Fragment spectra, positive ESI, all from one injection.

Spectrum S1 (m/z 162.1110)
83.0485 / 4 "C5H7O+ (C2H9NO2 lost)"
85.0276 / 52 "C4H5O2+ (C3H11NO lost)"
86.0304 / 4
102.0903 / 100 "C5H12NO+ (C2H4O2 lost)"
103.0384 / 78 "C4H7O3+ (C3H9N lost)"
103.0944 / 10
104.0391 / 5
129.0807 / 4
162.1108 / 82 "C7H16NO3+ precursor"
ID: The ion is C7H16NO3+. Retention time: 0.2 min.

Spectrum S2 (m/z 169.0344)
69.0080 / 8 "C2HN2O+"
70.0406 / 9
79.0540 / 4
95.0337 / 3
96.0180 / 62 "C3H2N3O+ (C2H3NO2 lost)"
97.0216 / 5
98.0337 / 22 "C3H4N3O+ (C2HNO2 lost)"
99.0196 / 5
109.0003 / 4
109.0637 / 8
123.0274 / 6
123.0782 / 14
124.0136 / 17 "C4H2N3O2+ (CH3NO lost)"
126.0283 / 37 "C4H4N3O2+ (HNCO lost)"
141.0388 / 100 "C4H5N4O2+ (CO lost)"
142.0397 / 6
151.0223 / 9
152.0079 / 67
153.0089 / 7
169.0347 / 51 "C5H5N4O3+ precursor"
ID: [M+H]+, C5H4N4O3, O=c1[nH]c(=O)c2[nH]c(=O)[nH]c2[nH]1, Uric acid [level 2]. Class: Organoheterocyclic compounds / Imidazopyrimidines. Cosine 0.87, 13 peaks. Retention time: 0.3 min.

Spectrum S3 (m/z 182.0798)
91.0531 / 100 "C7H7+ benzyl/tropylium"
92.0571 / 7
95.0480 / 36 "C6H7O+ (C3H5NO2 lost)"
96.0512 / 3
107.0477 / 16 "C7H7O+ hydroxybenzyl"
109.0632 / 3 "C7H9O+ (C2H3NO2 lost)"
118.0635 / 8 "C8H8N+ (CH2O2 + H2O lost)"
119.0481 / 47 "C8H7O+ (CH5NO2 lost)"
120.0514 / 7
123.0427 / 35
123.0788 / 7
136.0740 / 47 "C8H10NO+ tyrosine immonium"
137.0773 / 6
147.0443 / 5
ID: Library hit: Tyrosine; C9H11NO3; [M+H]+; NC(Cc1ccc(O)cc1)C(=O)O. Retention time: 0.3 min.

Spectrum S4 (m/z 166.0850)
77.0381 / 6
79.0533 / 5 "C6H7+ (C3H5NO2 lost)"
91.0534 / 9 "C7H7+ benzyl/tropylium"
93.0692 / 9 "C7H9+ (C2H3NO2 lost)"
103.0532 / 84 "C8H7+ (CH5NO2 lost)"
104.0564 / 8
105.0435 / 4
120.0796 / 100 "C8H10N+ phenylalanine immonium"
121.0828 / 10
ID: Neutral formula C9H11NO2 ([M+H]+); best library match Phenylalanine, SMILES c1ccccc1CC(N)C(=O)O. Belongs to Organic acids and derivatives / Carboxylic acids and derivatives. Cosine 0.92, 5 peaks. Retention time: 0.5 min.

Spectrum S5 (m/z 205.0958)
91.0531 / 9 "C7H7+"
115.0532 / 24 "C9H7+ (C2H6N2O2 lost)"
116.0571 / 4
117.0566 / 15 "C8H7N+•"
118.0639 / 100 "C8H8N+ (C3H5NO2 lost)"
119.0675 / 7
130.0638 / 17 "C9H8N+ indolylmethyl (quinolinium)"
132.0792 / 26 "C9H10N+ (C2H3NO2 lost)"
142.0641 / 21 "C10H8N+ (CH5NO2 lost)"
143.0712 / 45 "C10H9N+•"
144.0792 / 37 "C10H10N+ (CH3NO2 lost)"
145.0834 / 4
146.0586 / 68 "C9H8NO+ (C2H5NO lost)"
147.0616 / 9
155.0581 / 3
159.0902 / 9 "C10H11N2+ tryptophan immonium"
170.0589 / 19 "C11H8NO+ (H2O + NH3 lost)"
188.0692 / 9 "C11H10NO2+ (NH3 lost)"
ID: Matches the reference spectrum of Tryptophan. Formula C11H12N2O2, ion [M+H]+, structure NC(Cc1c[nH]c2ccccc12)C(=O)O. Class: Organoheterocyclic compounds > Indoles and derivatives. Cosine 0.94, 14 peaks. Retention time: 0.9 min.

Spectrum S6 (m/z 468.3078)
86.0951 / 7 "C5H12N+"
104.1058 / 24 "C5H14NO+"
124.9985 / 9 "C2H6O4P+"
166.0607 / 3
184.0718 / 100 "C5H15NO4P+"
185.0750 / 7
258.1072 / 4
285.2409 / 5 "C17H33O3+"
450.2962 / 5 "C22H45NO6P+ (H2O lost)"
468.3048 / 11 "C22H47NO7P+ precursor"
ID: lysophosphatidylcholine; LPC 14:0; C22H46NO7P; [M+H]+. Retention time: 6.4 min.

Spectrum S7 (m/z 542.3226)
86.0958 / 9 "C5H12N+"
104.1059 / 19 "C5H14NO+"
123.0392 / 5
123.0789 / 5
124.9997 / 6 "C2H6O4P+"
166.0617 / 3
181.0810 / 5
184.0718 / 100 "C5H15NO4P+"
185.0751 / 7
195.0957 / 3
209.0765 / 4
223.0938 / 4
237.1086 / 5
295.1133 / 3
524.3137 / 5
542.3208 / 12 "C28H49NO7P+ precursor"
ID: Level 3: LPC 20:5 | C28H48NO7P | [M+H]+. Retention time: 6.5 min.

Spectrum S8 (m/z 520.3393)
86.0954 / 5 "C5H12N+"
104.1059 / 22 "C5H14NO+"
124.9984 / 7 "C2H6O4P+"
184.0719 / 100 "C5H15NO4P+"
185.0750 / 6
502.3278 / 5 "C26H49NO6P+ (H2O lost)"
520.3390 / 16 "C26H51NO7P+ precursor"
ID: [M+H]+ of LPC 18:2, C26H50NO7P (rule-based lipid annotation). Retention time: 6.8 min.

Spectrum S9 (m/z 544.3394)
86.0957 / 6 "C5H12N+"
104.1058 / 25 "C5H14NO+"
124.9989 / 7 "C2H6O4P+"
184.0717 / 100 "C5H15NO4P+"
185.0751 / 7
483.2468 / 3
526.3298 / 4
544.3386 / 13 "C28H51NO7P+ precursor"
ID: Fragments are those of a lysophosphatidylcholine. Mass fits LPC 20:4, C28H50NO7P, as [M+H]+. Retention time: 6.8 min.

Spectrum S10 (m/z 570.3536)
99.0433 / 13 "C5H7O2+"
104.1069 / 32 "C5H14NO+"
121.0608 / 10
123.0398 / 21
123.0790 / 16
137.0562 / 17
139.0761 / 10
166.0574 / 9
181.0812 / 16
184.0719 / 100 "C5H15NO4P+"
185.0762 / 11
193.0825 / 13
197.0784 / 14
209.0762 / 18
223.0910 / 17
237.1076 / 12
255.1184 / 10
267.1192 / 12
295.1490 / 20
311.1446 / 13
329.1598 / 9
570.3581 / 14
ID: Fragments are those of a lysophosphatidylcholine. Mass fits LPC 22:5, C30H52NO7P, as [M+H]+. Retention time: 7.0 min.

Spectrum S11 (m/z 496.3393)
86.0957 / 5 "C5H12N+"
104.1060 / 23 "C5H14NO+"
124.9985 / 7 "C2H6O4P+"
184.0720 / 100 "C5H15NO4P+"
185.0750 / 7
313.2726 / 5 "C19H37O3+"
478.3284 / 4
496.3389 / 13 "C24H51NO7P+ precursor"
ID: [M+H]+ of LPC 16:0, C24H50NO7P (rule-based lipid annotation). Retention time: 7.0 min.

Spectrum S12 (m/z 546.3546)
86.0955 / 4 "C5H12N+"
104.1057 / 23 "C5H14NO+"
124.9981 / 5 "C2H6O4P+"
184.0718 / 100 "C5H15NO4P+"
185.0752 / 5
528.3429 / 5 "C28H51NO6P+ (H2O lost)"
546.3548 / 18 "C28H53NO7P+ precursor"
ID: lysophosphatidylcholine; LPC 20:3; C28H52NO7P; [M+H]+. Retention time: 7.0 min.

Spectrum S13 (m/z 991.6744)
104.1057 / 13 "C5H14NO+"
184.0719 / 22 "C5H15NO4P+"
478.3297 / 6
496.3401 / 100
497.3433 / 28
498.3458 / 6
518.3210 / 5
991.6735 / 12 "C48H101N2O14P2+ precursor"
ID: The ion is C48H101N2O14P2+. Retention time: 7.0 min.

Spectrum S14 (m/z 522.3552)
86.0958 / 6 "C5H12N+"
104.1058 / 25 "C5H14NO+"
124.9986 / 7 "C2H6O4P+"
184.0719 / 100 "C5H15NO4P+"
185.0751 / 6
339.2883 / 3
504.3429 / 4
522.3548 / 14 "C26H53NO7P+ precursor"
ID: lysophosphatidylcholine; LPC 18:1; C26H52NO7P; [M+H]+. Retention time: 7.2 min.

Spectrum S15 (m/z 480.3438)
86.0954 / 22 "C5H12N+"
97.0640 / 10 "C6H9O+"
104.1060 / 73 "C5H14NO+"
119.0840 / 7 "C9H11+"
123.0393 / 21
123.0804 / 11
124.9977 / 42 "C2H6O4P+"
137.0562 / 7
139.0058 / 6
166.0604 / 8 "C5H13NO3P+"
177.0870 / 6
181.0256 / 19
181.0837 / 13
184.0716 / 100 "C5H15NO4P+"
193.0839 / 8 "C11H13O3+"
209.0761 / 7
219.1410 / 6
237.1074 / 13
240.0961 / 20 "C8H19NO5P+"
255.1208 / 6
295.1513 / 7
480.3445 / 46 "C24H51NO6P+ precursor"
ID: Ion C24H51NO6P+, likely [M+H]+ of C24H50NO6P; structure open. Class: Glycerophospholipids. Retention time: 7.2 min.

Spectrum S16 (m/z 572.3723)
97.0636 / 14 "C6H9O+"
104.1055 / 20 "C5H14NO+"
115.0740 / 10 "C6H11O2+"
123.0398 / 43
123.0793 / 29
137.0573 / 16
139.0750 / 12 "C8H11O2+"
177.0866 / 13
181.0805 / 26
184.0715 / 100 "C5H15NO4P+"
195.0996 / 12
197.0774 / 22
209.0783 / 22
237.1084 / 15
255.1189 / 19
279.1201 / 12
295.1496 / 12
311.1423 / 12
313.1701 / 10
323.1465 / 11
329.1559 / 19
572.3727 / 15
ID: Fragments are those of a lysophosphatidylcholine. Mass fits LPC 22:4, C30H54NO7P, as [M+H]+. Retention time: 7.3 min.

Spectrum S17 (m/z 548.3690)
104.1054 / 24 "C5H14NO+"
113.0583 / 6 "C6H9O2+"
123.0415 / 13
139.0736 / 7 "C8H11O2+"
166.0625 / 5 "C12H8N+"
184.0717 / 100 "C5H15NO4P+"
185.0741 / 6
193.0842 / 5 "C11H13O3+"
195.1004 / 7
197.0788 / 11
207.1003 / 5 "C12H15O3+"
209.0775 / 10
211.0943 / 6 "C11H15O4+"
235.1310 / 5 "C14H19O3+"
237.1073 / 5
239.1224 / 5
253.1014 / 6
255.1196 / 7
267.1184 / 7
271.1087 / 6
329.1572 / 5
548.3702 / 19 "C28H55NO7P+ precursor"
ID: lysophosphatidylcholine; LPC 20:2; C28H54NO7P; [M+H]+. Retention time: 7.4 min.

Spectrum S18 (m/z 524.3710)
86.0956 / 5 "C5H12N+"
104.1060 / 24 "C5H14NO+"
124.9986 / 6 "C2H6O4P+"
184.0719 / 100 "C5H15NO4P+"
185.0753 / 6
341.3044 / 4
506.3598 / 4
524.3701 / 14 "C26H55NO7P+ precursor"
ID: lysophosphatidylcholine; LPC 18:0; C26H54NO7P; [M+H]+. Retention time: 7.6 min.

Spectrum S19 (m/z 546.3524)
86.0955 / 7 "C5H12N+"
97.0645 / 4
104.1061 / 28 "C5H14NO+"
121.0617 / 3
123.0395 / 6
137.0570 / 5
146.9802 / 18 "C2H5NaO4P+"
179.1040 / 4
181.0831 / 10
184.0720 / 8
197.0786 / 6
209.0762 / 12
223.0933 / 4
255.1205 / 8
271.1115 / 4
329.1543 / 5
341.3082 / 16
342.3099 / 4
487.2777 / 100 "C23H45NaO7P+ (C3H9N lost)"
488.2827 / 22
489.2915 / 4
546.3535 / 16 "C26H54NNaO7P+ precursor"
ID: Level 3: C26H54NO7P | [M+Na]+ | LPC 18:0 or isomer. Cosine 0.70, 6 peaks. Retention time: 7.7 min.

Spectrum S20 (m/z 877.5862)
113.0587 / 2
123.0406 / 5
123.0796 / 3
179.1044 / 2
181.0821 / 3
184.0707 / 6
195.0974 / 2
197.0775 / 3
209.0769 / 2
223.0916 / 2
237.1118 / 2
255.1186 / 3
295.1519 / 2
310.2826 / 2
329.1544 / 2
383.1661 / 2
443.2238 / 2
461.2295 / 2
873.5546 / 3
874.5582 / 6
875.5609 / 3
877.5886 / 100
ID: Unknown. Retention time: 8.8 min.

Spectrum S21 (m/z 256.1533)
93.0693 / 9 "C7H9+"
95.0488 / 5 "C6H7O+"
95.0844 / 20 "C7H11+"
97.0642 / 7 "C6H9O+"
98.0605 / 8
109.0626 / 9
109.0997 / 21 "C8H13+"
111.0445 / 7
111.0798 / 8 "C7H11O+"
119.0843 / 9 "C9H11+"
121.0997 / 10 "C9H13+"
122.0712 / 11 "C8H10O+•"
123.0787 / 30
131.0795 / 5
137.0951 / 100 "C9H13O+"
138.0978 / 14
139.0741 / 29 "C8H11O2+"
139.1116 / 9
149.0932 / 8
177.1237 / 7
179.1060 / 5 "C11H15O2+ (C2H7NO2 lost)"
256.1513 / 14 "C13H22NO4+ precursor"
ID: The ion is C13H22NO4+. Retention time: 9.7 min.

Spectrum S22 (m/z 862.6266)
252.2677 / 8 "C17H34N+"
264.2674 / 100 "C18H34N+"
265.2708 / 20
282.2786 / 14
283.2818 / 4
490.4963 / 3 "C33H64NO+"
502.4986 / 12
503.5013 / 5
520.5076 / 54
521.5120 / 21
522.5161 / 4
844.6158 / 11
845.6177 / 5
ID: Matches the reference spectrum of Hex2Cer 18:1;O2/16:0: C46H87NO13, ion [M+H]+. Double-bond positions are not determined. Compound class: dihexosylceramide. Retention time: 10.0 min.

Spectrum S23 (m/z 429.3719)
95.0841 / 3
109.0996 / 3
123.0787 / 5
135.0784 / 5 "C9H11O+"
137.0943 / 7 "C9H13O+"
149.0950 / 13 "C10H13O+"
163.1100 / 19 "C11H15O+"
165.0897 / 100 "C10H13O2+"
166.0924 / 9
173.1308 / 3
175.1106 / 6 "C12H15O+"
177.0893 / 16 "C11H13O2+"
179.1044 / 4
187.1109 / 3
191.1056 / 16 "C12H15O2+"
201.1250 / 4
205.1207 / 18 "C13H17O2+"
219.1375 / 7
233.1524 / 5 "C15H21O2+"
429.3719 / 12 "C29H49O2+ precursor"
ID: The ion is C29H49O2+. Retention time: 10.5 min.
Possible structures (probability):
Cc1c(C)c2c(c(C)c1O)C=CC(C)(CCCC(C)CCCC(C)CCCC(C)C)O2 as [M+H]+, p=0.12
Tocopherylquinone, CC1=C(C)C(=O)C(CCC(C)(O)CCCC(C)CCCC(C)CCCC(C)C)=C(C)C1=O as [M+H-H2O]+, p=0.09
Cc1c(C)c2c(c(C)c1O)CCC(C)(CCCC(C)CCCC(C)CCCC(C)(C)O)O2 as [M+H-H2O]+, p=0.04
13-hydroxy-alpha-tocopherol, Cc1c(C)c2c(c(C)c1O)CCC(C)(CCCC(C)CCCC(C)CCCC(C)CO)O2 as [M+H-H2O]+, p=0.03
something else, p=0.72

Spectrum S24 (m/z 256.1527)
91.0541 / 5 "C7H7+"
95.0844 / 20 "C7H11+"
97.0631 / 10 "C6H9O+"
98.0618 / 7
99.0419 / 6
107.0845 / 5 "C8H11+"
109.1000 / 27 "C8H13+"
111.0432 / 8 "C6H7O2+"
111.0799 / 9 "C7H11O+"
121.1005 / 9 "C9H13+"
122.0699 / 17
122.0961 / 6 "C8H12N+"
123.0788 / 23
135.1164 / 6 "C10H15+"
137.0951 / 100 "C9H13O+"
138.0977 / 9
139.0735 / 34 "C8H11O2+"
149.0949 / 6 "C10H13O+"
151.1096 / 6 "C10H15O+"
161.0942 / 7 "C11H13O+ (C2H9NO3 lost)"
179.1051 / 13 "C11H15O2+ (C2H7NO2 lost)"
256.1542 / 7 "C13H22NO4+ precursor"
ID: The ion is C13H22NO4+. Retention time: 10.5 min.

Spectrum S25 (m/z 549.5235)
95.0840 / 50 "C7H11+"
97.0641 / 31 "C6H9O+"
97.1007 / 27 "C7H13+"
109.0999 / 79 "C8H13+"
111.0792 / 36 "C7H11O+"
111.1154 / 31 "C8H15+"
113.0593 / 27 "C6H9O2+"
121.0996 / 45 "C9H13+"
123.0414 / 42
123.0785 / 74
123.1158 / 69 "C9H15+"
124.0848 / 44
135.1164 / 27 "C10H15+"
137.1306 / 38 "C10H17+"
139.1101 / 35 "C9H15O+"
149.1298 / 35
151.1467 / 47 "C11H19+"
155.1079 / 27
209.0761 / 27
531.5140 / 73
532.5170 / 29
547.5071 / 100
ID: Level 4: C36H69O3+. Retention time: 10.9 min.

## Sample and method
Source given for the study: Homo sapiens
Acquired on: maXis
Method: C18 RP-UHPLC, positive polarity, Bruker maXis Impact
Extract: ethanol
Dataset: CIAO C18-LC-MS/MS Positive Polarity
Accession: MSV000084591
